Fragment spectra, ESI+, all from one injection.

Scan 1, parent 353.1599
[353.159, 75] "precursor"
[335.149, 85] "C18H23O6+"
[293.139, 65] "C16H21O5+"
[289.143, 83] "C17H21O4+"
[275.128, 99] "C16H19O4+"
[257.117, 64] "C16H17O3+"
[247.133, 70] "C15H19O3+"
[229.122, 97] "C15H17O2+"
[215.107, 100] "C14H15O2+"
[187.112, 77] "C13H15O+"
Interpretation: Ion C18H25O7+, likely [M+H]+ of C18H24O7; structure open. Eluted at 386 s.

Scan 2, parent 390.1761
[355.138, 27] "C17H23O8+"
[341.123, 36] "C16H21O8+"
[323.149, 37]
[323.112, 32] "C16H19O7+"
[263.092, 38] "C14H15O5+"
[235.096, 35]
[225.112, 100] "C12H17O4+"
[203.070, 31] "C12H11O3+"
[193.086, 80] "C11H13O3+"
[175.076, 29] "C11H11O2+"
Interpretation: Ion C17H28NO9+, likely [M+NH4]+ of C17H24O9; structure open. Eluted at 384 s.

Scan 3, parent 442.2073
[425.184, 38]
[407.170, 77] "C21H27O8+"
[393.156, 44] "C20H25O8+"
[389.157, 52]
[379.178, 46]
[375.144, 47] "C20H23O7+"
[361.165, 43] "C20H25O6+"
[347.149, 48] "C19H23O6+"
[329.138, 49] "C19H21O5+"
[135.080, 100] "C9H11O+"
Interpretation: The ion is C21H32NO9+. Eluted at 384 s.

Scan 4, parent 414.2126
[379.176, 100] "C20H27O7+"
[379.137, 53]
[365.160, 37] "C19H25O7+"
[361.165, 69] "C20H25O6+"
[347.150, 50] "C19H23O6+"
[333.169, 53] "C19H25O5+"
[329.138, 37] "C19H21O5+"
[319.154, 43] "C18H23O5+"
[315.159, 36] "C19H23O4+"
[301.143, 59] "C18H21O4+"
Interpretation: Ion C20H32NO8+, likely [M+NH4]+ of C20H28O8; structure open. Eluted at 383 s.

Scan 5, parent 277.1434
[277.144, 92] "precursor"
[259.133, 46] "C16H19O3+"
[245.117, 100] "C15H17O3+"
[227.107, 69] "C15H15O2+"
[217.122, 84] "C14H17O2+"
[203.107, 50] "C13H15O2+"
[199.112, 79] "C14H15O+"
[185.096, 83] "C13H13O+"
[157.101, 66] "C12H13+"
[143.085, 48] "C11H11+"
Interpretation: The ion is C16H21O4+. Eluted at 381 s.

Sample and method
Source given for the study: environmental samples
Instrument: Q Exactive
Preparation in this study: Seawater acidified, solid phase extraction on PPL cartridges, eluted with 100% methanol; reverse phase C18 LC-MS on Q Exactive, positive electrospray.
Extract: solid phase extraction (PPL), methanol
Material: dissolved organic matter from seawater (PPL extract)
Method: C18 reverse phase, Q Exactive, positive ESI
Dataset: Lab ETNP 2017 and 2018
Repository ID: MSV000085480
